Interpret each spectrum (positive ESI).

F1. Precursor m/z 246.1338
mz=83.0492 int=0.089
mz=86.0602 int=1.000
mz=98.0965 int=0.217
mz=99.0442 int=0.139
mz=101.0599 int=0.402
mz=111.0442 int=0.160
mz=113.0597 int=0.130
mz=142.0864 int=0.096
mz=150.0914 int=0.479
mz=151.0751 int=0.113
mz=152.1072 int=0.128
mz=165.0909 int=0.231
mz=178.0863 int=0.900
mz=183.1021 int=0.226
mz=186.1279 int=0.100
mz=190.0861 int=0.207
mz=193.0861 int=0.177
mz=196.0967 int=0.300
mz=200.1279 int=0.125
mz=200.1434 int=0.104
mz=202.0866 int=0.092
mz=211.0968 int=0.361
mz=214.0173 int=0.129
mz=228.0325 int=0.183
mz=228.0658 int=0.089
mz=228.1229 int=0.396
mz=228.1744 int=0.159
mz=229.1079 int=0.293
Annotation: Ion formula C11H20NO5+; adduct and structure open. tR 3.6 min.
Annotated peaks: 83.0492 C5H7O+; 86.0602 C4H8NO+; 98.0965 C6H12N+; 99.0442 C5H7O2+; 101.0599 C5H9O2+; 111.0442 C6H7O2+; 113.0597 C6H9O2+; 142.0864 C7H12NO2+; 150.0914 C9H12NO+ (loss of C2H8O4); 151.0751 C9H11O2+ (loss of C2H9NO3); 152.1072 C9H14NO+ (loss of C2H6O4); 165.0909 C10H13O2+ (loss of CH7NO3); 178.0863 C10H12NO2+ (loss of CH8O3); 183.1021 C10H15O3+ (loss of CH5NO2); 193.0861 C11H13O3+ (loss of 2 H2O + NH3); 196.0967 C10H14NO3+ (loss of CH6O2); 200.1279 C10H18NO3+ (loss of CH2O2); 211.0968 C11H15O4+ (loss of H2O + NH3); 228.1229 C11H18NO4+ (loss of H2O); 229.1079 C11H17O5+ (loss of NH3)

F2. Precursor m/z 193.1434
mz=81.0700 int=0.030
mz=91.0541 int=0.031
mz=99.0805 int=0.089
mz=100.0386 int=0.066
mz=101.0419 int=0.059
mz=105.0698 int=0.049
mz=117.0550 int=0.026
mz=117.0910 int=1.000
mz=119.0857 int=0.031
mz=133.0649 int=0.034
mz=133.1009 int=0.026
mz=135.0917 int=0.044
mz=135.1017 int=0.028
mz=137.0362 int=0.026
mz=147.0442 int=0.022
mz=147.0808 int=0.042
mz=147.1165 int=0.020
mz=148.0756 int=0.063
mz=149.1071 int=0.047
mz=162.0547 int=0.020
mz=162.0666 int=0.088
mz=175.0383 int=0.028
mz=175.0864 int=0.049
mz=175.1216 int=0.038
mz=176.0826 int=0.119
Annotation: C9H21O4+; most likely C9H20O4 as [M+H]+. No structure assigned. tR 3.3 min.
Annotated peaks: 99.0805 C6H11O+ (loss of C3H10O3); 105.0698 C8H9+ (loss of CH12O4); 117.0910 C6H13O2+ (loss of C3H8O2)

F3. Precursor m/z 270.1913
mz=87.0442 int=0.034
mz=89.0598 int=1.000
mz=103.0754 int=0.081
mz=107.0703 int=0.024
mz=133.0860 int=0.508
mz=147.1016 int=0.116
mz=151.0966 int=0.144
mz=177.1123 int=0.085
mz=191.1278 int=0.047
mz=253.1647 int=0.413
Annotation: C11H28NO6+; most likely C11H24O6 as [M+NH4]+. No structure assigned. Likely class: Organooxygen compounds. tR 3.1 min.
Structure candidates for C11H24O6 [M+NH4]+, most likely first: CC(CO)OCCOCCOCCOCCO (in silico) 0.10; CC(O)COCCOCCOCCOCCO 0.10; 2,5,8,11,14-Pentaoxahexadecan-16-ol, COCCOCCOCCOCCOCCO 0.07; none of these 0.73
Annotated peaks: 89.0598 C4H9O2+; 103.0754 C5H11O2+; 133.0860 C6H13O3+; 147.1016 C7H15O3+; 151.0966 C6H15O4+; 177.1123 C8H17O4+ (loss of C3H11NO2); 191.1278 C9H19O4+ (loss of C2H9NO2); 253.1647 C11H25O6+ (loss of NH3)

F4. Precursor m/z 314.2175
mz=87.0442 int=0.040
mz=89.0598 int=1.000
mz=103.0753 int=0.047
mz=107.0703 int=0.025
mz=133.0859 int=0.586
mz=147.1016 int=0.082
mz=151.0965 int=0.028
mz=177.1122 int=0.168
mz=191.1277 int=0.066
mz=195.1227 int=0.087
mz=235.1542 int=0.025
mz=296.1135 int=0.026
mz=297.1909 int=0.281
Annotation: C13H32NO7+; most likely C13H28O7 as [M+NH4]+. No structure assigned. tR 3.5 min.
Annotated peaks: 87.0442 C4H7O2+; 89.0598 C4H9O2+; 103.0753 C5H11O2+; 133.0859 C6H13O3+; 147.1016 C7H15O3+; 195.1227 C8H19O5+; 297.1909 C13H29O7+ (loss of NH3)

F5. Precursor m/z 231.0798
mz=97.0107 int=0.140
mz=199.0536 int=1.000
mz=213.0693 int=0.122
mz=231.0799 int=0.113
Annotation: C9H15N2O3S+; most likely C9H14N2O3S as [M+H]+. No structure assigned. tR 3.6 min.
Annotated peaks: 97.0107 C5H5S+; 199.0536 C8H11N2O2S+ (loss of CH4O); 213.0693 C9H13N2O2S+ (loss of H2O); 231.0799 C9H15N2O3S+ precursor

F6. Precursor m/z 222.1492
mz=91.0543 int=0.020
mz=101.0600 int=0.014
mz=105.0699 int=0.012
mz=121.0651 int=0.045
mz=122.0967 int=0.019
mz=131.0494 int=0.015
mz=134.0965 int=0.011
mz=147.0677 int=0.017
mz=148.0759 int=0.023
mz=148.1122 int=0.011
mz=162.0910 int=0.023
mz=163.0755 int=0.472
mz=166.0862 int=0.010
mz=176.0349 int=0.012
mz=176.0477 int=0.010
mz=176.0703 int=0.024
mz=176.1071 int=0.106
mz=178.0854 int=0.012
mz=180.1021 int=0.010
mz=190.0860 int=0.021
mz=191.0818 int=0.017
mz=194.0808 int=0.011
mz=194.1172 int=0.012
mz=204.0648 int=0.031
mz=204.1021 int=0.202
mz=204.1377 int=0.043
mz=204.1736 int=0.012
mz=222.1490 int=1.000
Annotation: Ion formula C13H20NO2+; adduct and structure open. tR 2.8 min.
Annotated peaks: 91.0543 C7H7+; 121.0651 C8H9O+; 148.0759 C9H10NO+ (loss of C4H10O); 162.0910 C10H12NO+ (loss of C3H8O); 163.0755 C10H11O2+ (loss of C3H9N); 176.1071 C11H14NO+ (loss of C2H6O); 204.1377 C13H18NO+ (loss of H2O); 222.1490 C13H20NO2+ precursor

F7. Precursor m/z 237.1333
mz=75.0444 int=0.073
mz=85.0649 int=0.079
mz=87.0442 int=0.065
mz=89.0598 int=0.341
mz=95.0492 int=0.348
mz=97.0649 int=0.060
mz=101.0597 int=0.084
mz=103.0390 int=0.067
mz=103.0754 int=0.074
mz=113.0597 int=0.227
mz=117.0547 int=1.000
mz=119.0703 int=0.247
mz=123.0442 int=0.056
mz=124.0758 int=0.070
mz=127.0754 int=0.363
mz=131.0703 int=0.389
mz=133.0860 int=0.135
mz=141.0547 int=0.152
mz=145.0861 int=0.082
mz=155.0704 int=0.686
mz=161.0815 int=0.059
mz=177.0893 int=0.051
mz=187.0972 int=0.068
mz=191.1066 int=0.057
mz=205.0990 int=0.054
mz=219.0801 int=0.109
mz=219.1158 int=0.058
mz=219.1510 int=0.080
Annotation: C10H21O6+; most likely C10H20O6 as [M+H]+. No structure assigned. tR 3.6 min.
Annotated peaks: 75.0444 C3H7O2+; 85.0649 C5H9O+; 87.0442 C4H7O2+; 89.0598 C4H9O2+; 95.0492 C6H7O+; 97.0649 C6H9O+; 101.0597 C5H9O2+; 103.0390 C4H7O3+; 103.0754 C5H11O2+; 113.0597 C6H9O2+; 117.0547 C5H9O3+; 119.0703 C5H11O3+; 123.0442 C7H7O2+; 127.0754 C7H11O2+; 131.0703 C6H11O3+; 133.0860 C6H13O3+; 141.0547 C7H9O3+ (loss of C3H12O3); 145.0861 C7H13O3+ (loss of C3H8O3); 155.0704 C8H11O3+ (loss of C2H10O3); 161.0815 C7H13O4+ (loss of C3H8O2); 187.0972 C9H15O4+ (loss of CH6O2)

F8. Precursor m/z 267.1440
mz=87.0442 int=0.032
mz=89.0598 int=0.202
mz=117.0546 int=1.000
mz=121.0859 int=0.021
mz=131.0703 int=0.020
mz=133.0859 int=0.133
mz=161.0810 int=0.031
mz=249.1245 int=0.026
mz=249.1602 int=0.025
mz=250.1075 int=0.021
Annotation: C11H23O7+; most likely C11H22O7 as [M+H]+. No structure assigned. Likely class: Carboxylic acids and derivatives. tR 3.4 min.
Structure candidates for C11H22O7 [M+H]+, most likely first: COC(=O)COCCOCCOCCOCCO 0.37; none of these 0.63
Annotated peaks: 89.0598 C4H9O2+; 117.0546 C5H9O3+; 133.0859 C6H13O3+

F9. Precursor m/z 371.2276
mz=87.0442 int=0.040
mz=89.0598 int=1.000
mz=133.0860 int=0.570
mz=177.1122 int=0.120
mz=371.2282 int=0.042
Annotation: Ion formula C16H35O9+; adduct and structure open. Likely class: Organooxygen compounds. tR 3.6 min.
Annotated peaks: 87.0442 C4H7O2+; 89.0598 C4H9O2+; 133.0860 C6H13O3+; 177.1122 C8H17O4+; 371.2282 C16H35O9+ precursor

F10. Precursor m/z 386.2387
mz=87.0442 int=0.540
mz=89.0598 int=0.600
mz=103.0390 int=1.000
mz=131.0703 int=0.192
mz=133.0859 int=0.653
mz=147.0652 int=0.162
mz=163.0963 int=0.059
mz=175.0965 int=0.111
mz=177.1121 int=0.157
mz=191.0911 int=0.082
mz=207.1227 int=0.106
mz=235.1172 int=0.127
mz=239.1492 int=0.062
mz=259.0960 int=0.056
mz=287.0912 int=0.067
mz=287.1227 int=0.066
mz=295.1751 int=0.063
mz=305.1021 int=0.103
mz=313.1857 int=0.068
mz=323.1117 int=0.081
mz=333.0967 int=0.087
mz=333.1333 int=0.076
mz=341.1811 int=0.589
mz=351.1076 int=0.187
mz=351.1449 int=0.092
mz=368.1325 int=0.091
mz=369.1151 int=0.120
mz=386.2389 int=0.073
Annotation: C16H36NO9+; most likely C16H32O9 as [M+NH4]+. No structure assigned. tR 3.4 min.
Structure candidates for C16H32O9 [M+NH4]+, most likely first: CCOC(=O)COCCOCCOCCOCCOCCOCCO 0.14; none of these 0.86
Annotated peaks: 87.0442 C4H7O2+; 89.0598 C4H9O2+; 103.0390 C4H7O3+; 131.0703 C6H11O3+; 133.0859 C6H13O3+; 147.0652 C6H11O4+; 163.0963 C7H15O4+; 175.0965 C8H15O4+; 177.1121 C8H17O4+; 191.0911 C8H15O5+; 207.1227 C9H19O5+; 239.1492 C10H23O6+; 295.1751 C13H27O7+ (loss of C3H9NO2); 313.1857 C13H29O8+ (loss of C3H7NO); 341.1811 C14H29O9+ (loss of C2H7N); 386.2389 C16H36NO9+ precursor

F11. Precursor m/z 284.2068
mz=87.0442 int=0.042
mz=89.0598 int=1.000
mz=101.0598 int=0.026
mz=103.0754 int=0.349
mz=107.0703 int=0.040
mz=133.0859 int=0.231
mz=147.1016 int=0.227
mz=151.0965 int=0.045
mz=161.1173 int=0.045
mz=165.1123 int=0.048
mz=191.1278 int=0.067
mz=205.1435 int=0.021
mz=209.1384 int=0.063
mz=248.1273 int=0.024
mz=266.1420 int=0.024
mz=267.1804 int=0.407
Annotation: C12H30NO6+; most likely C12H26O6 as [M+NH4]+. No structure assigned. Likely class: Organooxygen compounds. tR 3.6 min.
Structure candidates for C12H26O6 [M+NH4]+, most likely first: CC(CO)OCC(C)OCCOCCOCCO (in silico) 0.05; CC(O)COC(C)COCCOCCOCCO (in silico) 0.05; COCCOCCOCCOCCOC(C)CO 0.03; none of these 0.87
Annotated peaks: 87.0442 C4H7O2+; 89.0598 C4H9O2+; 103.0754 C5H11O2+; 133.0859 C6H13O3+; 147.1016 C7H15O3+; 151.0965 C6H15O4+; 165.1123 C7H17O4+; 191.1278 C9H19O4+ (loss of C3H11NO2); 209.1384 C9H21O5+ (loss of C3H9NO); 267.1804 C12H27O6+ (loss of NH3)

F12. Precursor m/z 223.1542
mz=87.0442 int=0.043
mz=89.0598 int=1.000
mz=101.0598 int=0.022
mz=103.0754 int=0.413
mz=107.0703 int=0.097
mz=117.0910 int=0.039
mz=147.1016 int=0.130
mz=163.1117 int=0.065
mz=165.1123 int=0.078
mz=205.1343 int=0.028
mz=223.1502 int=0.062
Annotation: Ion formula C10H23O5+; adduct and structure open. Likely class: Organooxygen compounds. tR 3.2 min.
Annotated peaks: 87.0442 C4H7O2+; 89.0598 C4H9O2+; 103.0754 C5H11O2+; 107.0703 C4H11O3+; 147.1016 C7H15O3+ (loss of C3H8O2); 165.1123 C7H17O4+ (loss of C3H6O)

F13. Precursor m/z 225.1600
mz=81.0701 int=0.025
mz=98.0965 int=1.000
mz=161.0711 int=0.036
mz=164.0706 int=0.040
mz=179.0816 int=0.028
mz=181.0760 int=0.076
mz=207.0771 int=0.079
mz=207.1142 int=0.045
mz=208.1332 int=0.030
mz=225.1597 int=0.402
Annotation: Ion formula C12H21N2O2+; adduct and structure open. tR 3.1 min.
Annotated peaks: 98.0965 C6H12N+; 225.1597 C12H21N2O2+ precursor

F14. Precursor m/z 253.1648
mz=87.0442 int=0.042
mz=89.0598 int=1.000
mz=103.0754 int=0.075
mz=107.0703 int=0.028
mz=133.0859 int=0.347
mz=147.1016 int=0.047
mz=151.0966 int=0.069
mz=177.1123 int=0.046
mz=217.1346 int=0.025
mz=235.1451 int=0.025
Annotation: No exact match. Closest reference: Tetraethyleneglycol monobutyl ether, CCCCOCCOCCOCCOCCO ([M+H]+ 251.1853), shifted by +1.9793 (+O -CH2). Ion C11H25O6+, neutral C11H24O6. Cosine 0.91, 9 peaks. tR 3.1 min.
Annotated peaks: 87.0442 C4H7O2+; 89.0598 C4H9O2+; 103.0754 C5H11O2+; 107.0703 C4H11O3+; 133.0859 C6H13O3+; 147.1016 C7H15O3+; 151.0966 C6H15O4+; 177.1123 C8H17O4+ (loss of C3H8O2)

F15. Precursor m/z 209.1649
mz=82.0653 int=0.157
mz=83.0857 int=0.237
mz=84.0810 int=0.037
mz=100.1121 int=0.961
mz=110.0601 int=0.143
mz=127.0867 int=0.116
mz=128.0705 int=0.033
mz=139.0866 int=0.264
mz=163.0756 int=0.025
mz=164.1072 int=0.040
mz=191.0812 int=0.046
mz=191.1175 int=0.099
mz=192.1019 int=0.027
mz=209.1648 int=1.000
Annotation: Ion formula C12H21N2O+; adduct and structure open. tR 3.0 min.
Annotated peaks: 82.0653 C5H8N+; 83.0857 C6H11+; 100.1121 C6H14N+; 110.0601 C6H8NO+ (loss of C6H13N); 127.0867 C6H11N2O+ (loss of C6H10); 139.0866 C7H11N2O+ (loss of C5H10); 164.1072 C10H14NO+ (loss of C2H7N); 209.1648 C12H21N2O+ precursor

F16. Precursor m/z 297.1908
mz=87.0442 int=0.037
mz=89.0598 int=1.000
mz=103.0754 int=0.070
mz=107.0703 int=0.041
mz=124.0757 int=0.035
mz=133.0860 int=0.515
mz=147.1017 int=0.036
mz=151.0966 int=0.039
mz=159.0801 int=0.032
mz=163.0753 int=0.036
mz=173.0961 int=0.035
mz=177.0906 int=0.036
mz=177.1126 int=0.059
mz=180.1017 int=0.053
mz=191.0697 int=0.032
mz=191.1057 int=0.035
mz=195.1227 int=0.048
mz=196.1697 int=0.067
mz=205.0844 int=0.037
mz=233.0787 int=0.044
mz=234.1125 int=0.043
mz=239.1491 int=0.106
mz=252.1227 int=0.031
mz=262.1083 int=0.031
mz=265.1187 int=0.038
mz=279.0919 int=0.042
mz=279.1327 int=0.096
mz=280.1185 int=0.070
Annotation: C13H29O7+; most likely C13H28O7 as [M+H]+. No structure assigned. Likely class: Organooxygen compounds. tR 3.4 min.
Annotated peaks: 89.0598 C4H9O2+; 103.0754 C5H11O2+; 107.0703 C4H11O3+; 133.0860 C6H13O3+; 177.1126 C8H17O4+; 195.1227 C8H19O5+; 239.1491 C10H23O6+ (loss of C3H6O)

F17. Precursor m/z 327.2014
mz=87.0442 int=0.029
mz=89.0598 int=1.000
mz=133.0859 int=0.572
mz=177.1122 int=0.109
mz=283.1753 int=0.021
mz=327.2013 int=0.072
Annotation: Ion formula C14H31O8+; adduct and structure open. Likely class: Organooxygen compounds. tR 3.3 min.
Annotated peaks: 89.0598 C4H9O2+; 133.0859 C6H13O3+; 177.1122 C8H17O4+; 327.2013 C14H31O8+ precursor

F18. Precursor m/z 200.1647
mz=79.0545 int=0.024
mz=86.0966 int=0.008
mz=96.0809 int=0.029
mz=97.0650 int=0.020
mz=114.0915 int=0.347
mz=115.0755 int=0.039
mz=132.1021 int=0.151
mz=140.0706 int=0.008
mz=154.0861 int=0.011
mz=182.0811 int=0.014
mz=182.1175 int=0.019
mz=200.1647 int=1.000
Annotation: C11H22NO2+; most likely C11H21NO2 as [M+H]+. No structure assigned. Likely class: Fatty Acyls. tR 2.8 min.
Structure candidates for C11H21NO2 [M+H]+, most likely first: 6-(cyclopentylamino)hexanoic acid, O=C(O)CCCCCNC1CCCC1 0.14; cyclopentyl 6-aminohexanoate, NCCCCCC(=O)OC1CCCC1 0.03; none of these 0.83
Annotated peaks: 79.0545 C6H7+; 96.0809 C6H10N+; 97.0650 C6H9O+; 114.0915 C6H12NO+ (loss of C5H10O); 115.0755 C6H11O2+ (loss of C5H11N); 132.1021 C6H14NO2+ (loss of C5H8); 200.1647 C11H22NO2+ precursor

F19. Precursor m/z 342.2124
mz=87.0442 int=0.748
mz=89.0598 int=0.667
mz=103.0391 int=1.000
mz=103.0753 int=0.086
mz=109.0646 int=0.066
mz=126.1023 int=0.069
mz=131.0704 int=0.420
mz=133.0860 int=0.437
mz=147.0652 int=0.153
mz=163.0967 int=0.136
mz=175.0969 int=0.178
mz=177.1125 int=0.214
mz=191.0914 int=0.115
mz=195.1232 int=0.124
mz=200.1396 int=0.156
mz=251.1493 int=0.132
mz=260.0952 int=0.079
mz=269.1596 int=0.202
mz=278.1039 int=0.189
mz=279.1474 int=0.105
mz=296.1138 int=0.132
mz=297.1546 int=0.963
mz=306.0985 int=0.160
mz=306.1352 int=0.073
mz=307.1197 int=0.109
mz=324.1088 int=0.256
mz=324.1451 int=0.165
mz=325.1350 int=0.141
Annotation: C14H32NO8+; most likely C14H28O8 as [M+NH4]+. No structure assigned. tR 3.0 min.
Annotated peaks: 87.0442 C4H7O2+; 89.0598 C4H9O2+; 103.0391 C4H7O3+; 103.0753 C5H11O2+; 109.0646 C7H9O+; 131.0704 C6H11O3+; 133.0860 C6H13O3+; 147.0652 C6H11O4+; 163.0967 C7H15O4+; 175.0969 C8H15O4+; 177.1125 C8H17O4+; 195.1232 C8H19O5+; 251.1493 C11H23O6+ (loss of C3H9NO2); 269.1596 C11H25O7+ (loss of C3H7NO); 297.1546 C12H25O8+ (loss of C2H7N)

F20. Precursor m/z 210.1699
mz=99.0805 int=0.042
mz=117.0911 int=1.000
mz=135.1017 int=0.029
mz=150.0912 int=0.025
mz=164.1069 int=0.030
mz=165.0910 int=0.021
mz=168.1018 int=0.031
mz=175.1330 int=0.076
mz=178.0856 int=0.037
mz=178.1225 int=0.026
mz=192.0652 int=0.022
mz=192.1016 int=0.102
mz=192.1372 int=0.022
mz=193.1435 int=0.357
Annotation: C9H24NO4+; most likely C9H20O4 as [M+NH4]+. No structure assigned. Likely class: Organooxygen compounds. tR 3.3 min.
Structure candidates for C9H20O4 [M+NH4]+, most likely first: 1-[2-(2-hydroxypropoxy)propoxy]propan-2-ol, CC(O)COCC(C)OCC(C)O 0.12; 3-[3-(3-hydroxypropoxy)propoxy]propan-1-ol, OCCCOCCCOCCCO 0.08; none of these 0.80
Annotated peaks: 99.0805 C6H11O+; 117.0911 C6H13O2+ (loss of C3H11NO2); 175.1330 C9H19O3+ (loss of H2O + NH3); 193.1435 C9H21O4+ (loss of NH3)

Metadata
Source given for the study: environmental samples
Instrument: Q Exactive
Study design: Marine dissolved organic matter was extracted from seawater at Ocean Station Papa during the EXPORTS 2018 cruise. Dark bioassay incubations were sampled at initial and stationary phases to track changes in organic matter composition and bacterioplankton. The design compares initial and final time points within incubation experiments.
Setting: dark incubation experiment
Extract: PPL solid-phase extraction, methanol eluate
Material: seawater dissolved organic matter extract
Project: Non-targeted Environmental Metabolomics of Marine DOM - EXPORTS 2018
Keywords: Metabolomics, DOM, Marine DOM, Phytoplankton
